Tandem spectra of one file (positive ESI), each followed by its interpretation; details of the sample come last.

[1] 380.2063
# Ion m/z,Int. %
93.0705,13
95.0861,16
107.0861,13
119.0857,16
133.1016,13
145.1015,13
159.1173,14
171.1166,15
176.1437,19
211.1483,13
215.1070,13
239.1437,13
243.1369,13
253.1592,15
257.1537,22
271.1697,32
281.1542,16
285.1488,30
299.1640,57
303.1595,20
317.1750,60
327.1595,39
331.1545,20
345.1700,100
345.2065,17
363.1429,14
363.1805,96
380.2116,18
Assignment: Ion C20H30NO6+, likely [M+NH4]+ of C20H26O6; structure open. Confidence 0.97. Observed at 458 s.
Assigned peaks: 93.0705 C7H9+; 95.0861 C7H11+; 107.0861 C8H11+; 119.0857 C9H11+; 159.1173 C12H15+; 171.1166 C13H15+; 176.1437 C12H18N+; 211.1483 C16H19+; 215.1070 C14H15O2+; 239.1437 C17H19O+; 253.1592 C18H21O+; 257.1537 C17H21O2+; 271.1697 C18H23O2+; 281.1542 C19H21O2+; 285.1488 C18H21O3+; 303.1595 C18H23O4+; 317.1750 C19H25O4+; 327.1595 C20H23O4+; 331.1545 C19H23O5+; 345.1700 C20H25O5+; 363.1805 C20H27O6+; 380.2116 precursor

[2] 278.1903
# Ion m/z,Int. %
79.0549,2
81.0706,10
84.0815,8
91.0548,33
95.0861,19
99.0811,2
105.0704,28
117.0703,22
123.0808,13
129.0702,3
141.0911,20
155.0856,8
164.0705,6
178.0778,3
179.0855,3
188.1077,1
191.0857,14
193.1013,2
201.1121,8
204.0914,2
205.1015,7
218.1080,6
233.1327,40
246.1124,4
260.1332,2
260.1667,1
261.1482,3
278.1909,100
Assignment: Ion formula C20H24N+; adduct and structure open. Class: Dibenzocycloheptenes. Confidence 1.00. Observed at 454 s.
Assigned peaks: 79.0549 C6H7+; 81.0706 C6H9+; 84.0815 C5H10N+; 91.0548 C7H7+; 95.0861 C7H11+; 105.0704 C8H9+; 117.0703 C9H9+; 129.0702 C10H9+; 155.0856 C12H11+; 179.0855 C14H11+; 191.0857 C15H11+; 193.1013 C15H13+; 205.1015 C16H13+; 233.1327 C18H17+; 278.1909 precursor

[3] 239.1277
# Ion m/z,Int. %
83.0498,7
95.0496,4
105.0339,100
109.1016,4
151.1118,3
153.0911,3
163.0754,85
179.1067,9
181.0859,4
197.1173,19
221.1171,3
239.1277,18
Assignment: Ion C13H19O4+, likely [M+H]+ of C13H18O4; structure open. Class: Benzene and substituted derivatives. Confidence 0.94. Observed at 451 s.
Assigned peaks: 83.0498 C5H7O+; 95.0496 C6H7O+; 105.0339 C7H5O+; 109.1016 C8H13+; 163.0754 C10H11O2+; 179.1067 C11H15O2+; 197.1173 C11H17O3+; 239.1277 precursor

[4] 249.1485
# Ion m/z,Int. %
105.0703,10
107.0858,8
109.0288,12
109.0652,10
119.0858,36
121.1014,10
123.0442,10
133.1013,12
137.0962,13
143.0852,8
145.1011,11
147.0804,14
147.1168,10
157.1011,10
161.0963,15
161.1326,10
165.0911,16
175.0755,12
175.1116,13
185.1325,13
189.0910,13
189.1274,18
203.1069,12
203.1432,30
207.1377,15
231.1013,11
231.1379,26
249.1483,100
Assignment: Ion C15H21O3+, likely [M+H]+ of C15H20O3; structure open. Class: Prenol lipids. Confidence 0.80. Observed at 450 s.
Assigned peaks: 105.0703 C8H9+; 107.0858 C8H11+; 109.0288 C6H5O2+; 109.0652 C7H9O+; 119.0858 C9H11+; 121.1014 C9H13+; 123.0442 C7H7O2+; 137.0962 C9H13O+; 143.0852 C11H11+; 147.0804 C10H11O+; 147.1168 C11H15+; 157.1011 C12H13+; 161.0963 C11H13O+; 161.1326 C12H17+; 165.0911 C10H13O2+; 175.0755 C11H11O2+; 175.1116 C12H15O+; 185.1325 C14H17+; 189.0910 C12H13O2+; 189.1274 C13H17O+; 203.1069 C13H15O2+; 203.1432 C14H19O+; 207.1377 C13H19O2+; 231.1379 C15H19O2+; 249.1483 precursor

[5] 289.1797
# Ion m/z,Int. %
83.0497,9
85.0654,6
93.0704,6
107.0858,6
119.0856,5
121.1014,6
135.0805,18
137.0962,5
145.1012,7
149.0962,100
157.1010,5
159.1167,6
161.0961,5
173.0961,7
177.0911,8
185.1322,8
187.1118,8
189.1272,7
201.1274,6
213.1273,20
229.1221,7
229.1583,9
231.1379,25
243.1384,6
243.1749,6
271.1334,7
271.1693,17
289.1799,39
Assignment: Ion formula C18H25O3+; adduct and structure open. Confidence 1.00. Observed at 449 s.
Assigned peaks: 83.0497 C5H7O+; 85.0654 C5H9O+; 93.0704 C7H9+; 107.0858 C8H11+; 119.0856 C9H11+; 121.1014 C9H13+; 135.0805 C9H11O+; 137.0962 C9H13O+; 149.0962 C10H13O+; 157.1010 C12H13+; 159.1167 C12H15+; 161.0961 C11H13O+; 173.0961 C12H13O+; 177.0911 C11H13O2+; 185.1322 C14H17+; 187.1118 C13H15O+; 189.1272 C13H17O+; 201.1274 C14H17O+; 213.1273 C15H17O+; 229.1221 C15H17O2+; 231.1379 C15H19O2+; 243.1384 C16H19O2+; 243.1749 C17H23O+; 271.1693 C18H23O2+; 289.1799 precursor

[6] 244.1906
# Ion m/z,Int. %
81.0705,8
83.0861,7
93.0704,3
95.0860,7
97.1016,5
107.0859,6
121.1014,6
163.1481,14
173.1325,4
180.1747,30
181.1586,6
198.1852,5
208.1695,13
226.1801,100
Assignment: Ion C13H26NO3+, likely [M+H]+ of C13H25NO3; structure open. Class: Fatty Acyls. Confidence 0.99. Observed at 444 s.
Structure candidates for C13H25NO3 [M+H]+, most likely first: 13-amino-13-oxotridecanoic acid, NC(=O)CCCCCCCCCCCC(=O)O (in silico) 0.21; something else 0.79
Assigned peaks: 81.0705 C6H9+; 83.0861 C6H11+; 95.0860 C7H11+; 97.1016 C7H13+; 107.0859 C8H11+; 121.1014 C9H13+; 163.1481 C12H19+; 173.1325 C13H17+; 180.1747 C12H22N+; 181.1586 C12H21O+; 198.1852 C12H24NO+; 208.1695 C13H22NO+; 226.1801 C13H24NO2+

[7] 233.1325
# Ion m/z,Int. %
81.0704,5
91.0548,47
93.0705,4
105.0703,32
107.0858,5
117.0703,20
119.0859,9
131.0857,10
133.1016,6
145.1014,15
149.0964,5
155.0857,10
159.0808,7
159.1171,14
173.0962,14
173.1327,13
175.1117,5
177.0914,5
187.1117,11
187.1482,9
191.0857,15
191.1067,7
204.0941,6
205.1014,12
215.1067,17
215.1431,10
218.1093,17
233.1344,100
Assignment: Tentative composition C18H17+. Confidence 0.82. Observed at 449 s.
Assigned peaks: 81.0704 C6H9+; 91.0548 C7H7+; 93.0705 C7H9+; 105.0703 C8H9+; 107.0858 C8H11+; 117.0703 C9H9+; 119.0859 C9H11+; 131.0857 C10H11+; 155.0857 C12H11+; 191.0857 C15H11+; 204.0941 C16H12+•; 205.1014 C16H13+; 218.1093 C17H14+•; 233.1344 precursor

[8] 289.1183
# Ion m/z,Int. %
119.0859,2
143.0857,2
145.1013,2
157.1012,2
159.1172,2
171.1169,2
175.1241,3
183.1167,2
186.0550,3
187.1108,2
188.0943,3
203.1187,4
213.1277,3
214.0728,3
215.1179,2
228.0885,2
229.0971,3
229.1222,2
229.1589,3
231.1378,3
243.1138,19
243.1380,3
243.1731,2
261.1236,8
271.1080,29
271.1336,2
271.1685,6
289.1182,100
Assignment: Ion C15H17N2O4+, likely [M+H]+ of C15H16N2O4; structure open. Confidence 0.96. Observed at 457 s.
Assigned peaks: 119.0859 C9H11+; 143.0857 C11H11+; 157.1012 C12H13+; 159.1172 C12H15+; 171.1169 C13H15+; 175.1241 C11H15N2+; 183.1167 C14H15+; 186.0550 C11H8NO2+; 188.0943 C11H12N2O+•; 203.1187 C12H15N2O+; 215.1179 C13H15N2O+; 229.0971 C13H13N2O2+; 243.1138 C14H15N2O2+; 261.1236 C14H17N2O3+; 271.1080 C15H15N2O3+; 289.1182 precursor

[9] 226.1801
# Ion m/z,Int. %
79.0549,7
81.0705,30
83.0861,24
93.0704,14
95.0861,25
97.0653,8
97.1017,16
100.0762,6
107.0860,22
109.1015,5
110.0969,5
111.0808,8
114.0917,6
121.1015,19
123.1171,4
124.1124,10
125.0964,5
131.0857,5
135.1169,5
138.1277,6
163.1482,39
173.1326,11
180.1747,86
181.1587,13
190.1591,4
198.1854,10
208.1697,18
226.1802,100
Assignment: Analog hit: Brassylic acid | O=C(O)CCCCCCCCCCCC(=O)O | [M+H-H2O]+ | delta -0.9840 | +HN -O. 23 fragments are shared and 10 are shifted. Ion formula C13H24NO2+. Suggests O replaced by NH (such as acid to amide). The formula is firmer than the structure. Co-elutes with scan 6, which gives this ion as a fragment: possibly formed in the source. Observed at 443 s.
Assigned peaks: 79.0549 C6H7+; 81.0705 C6H9+; 83.0861 C6H11+; 93.0704 C7H9+; 95.0861 C7H11+; 97.0653 C6H9O+; 97.1017 C7H13+; 100.0762 C5H10NO+; 107.0860 C8H11+; 109.1015 C8H13+; 110.0969 C7H12N+; 111.0808 C7H11O+; 114.0917 C6H12NO+; 121.1015 C9H13+; 123.1171 C9H15+; 124.1124 C8H14N+; 125.0964 C8H13O+; 131.0857 C10H11+; 135.1169 C10H15+; 138.1277 C9H16N+; 163.1482 C12H19+; 173.1326 C13H17+; 180.1747 C12H22N+; 181.1587 C12H21O+; 190.1591 C13H20N+; 208.1697 C13H22NO+; 226.1802 precursor

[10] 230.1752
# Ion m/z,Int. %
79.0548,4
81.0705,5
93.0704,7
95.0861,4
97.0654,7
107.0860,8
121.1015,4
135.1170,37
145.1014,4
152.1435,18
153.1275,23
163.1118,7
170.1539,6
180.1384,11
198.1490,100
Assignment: Ion C12H24NO3+, likely [M+H]+ of C12H23NO3; structure open. Confidence 1.00. Observed at 447 s.
Assigned peaks: 81.0705 C6H9+; 93.0704 C7H9+; 95.0861 C7H11+; 97.0654 C6H9O+; 107.0860 C8H11+; 135.1170 C10H15+; 152.1435 C10H18N+; 153.1275 C10H17O+; 163.1118 C11H15O+; 170.1539 C10H20NO+; 180.1384 C11H18NO+; 198.1490 C11H20NO2+

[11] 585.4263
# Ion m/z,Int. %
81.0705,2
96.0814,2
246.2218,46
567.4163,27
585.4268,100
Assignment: Ion formula C35H57N2O5+; adduct and structure open. Confidence 0.99. Observed at 454 s.
Assigned peaks: 81.0705 C6H9+; 96.0814 C6H10N+; 246.2218 C17H28N+; 567.4163 C35H55N2O4+; 585.4268 precursor

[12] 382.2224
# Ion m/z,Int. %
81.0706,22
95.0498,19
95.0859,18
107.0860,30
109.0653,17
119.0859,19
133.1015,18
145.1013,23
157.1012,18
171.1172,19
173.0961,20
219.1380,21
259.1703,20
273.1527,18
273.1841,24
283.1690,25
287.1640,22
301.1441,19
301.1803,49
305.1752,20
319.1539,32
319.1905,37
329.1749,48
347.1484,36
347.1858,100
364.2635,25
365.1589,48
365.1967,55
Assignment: Ion C20H32NO6+, likely [M+NH4]+ of C20H28O6; structure open. Confidence 0.94. Observed at 455 s.
Assigned peaks: 81.0706 C6H9+; 95.0498 C6H7O+; 95.0859 C7H11+; 107.0860 C8H11+; 109.0653 C7H9O+; 119.0859 C9H11+; 157.1012 C12H13+; 171.1172 C13H15+; 173.0961 C12H13O+; 219.1380 C14H19O2+; 259.1703 C17H23O2+; 301.1441 C18H21O4+; 301.1803 C19H25O3+; 305.1752 C18H25O4+; 319.1905 C19H27O4+; 329.1749 C20H25O4+; 347.1858 C20H27O5+; 365.1967 C20H29O6+

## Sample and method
Source given for the study: environmental samples
Instrument: Q Exactive
Preparation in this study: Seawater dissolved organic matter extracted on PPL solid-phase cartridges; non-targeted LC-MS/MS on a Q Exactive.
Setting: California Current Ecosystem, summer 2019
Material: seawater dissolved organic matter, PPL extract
Extract: PPL solid-phase extraction
Study: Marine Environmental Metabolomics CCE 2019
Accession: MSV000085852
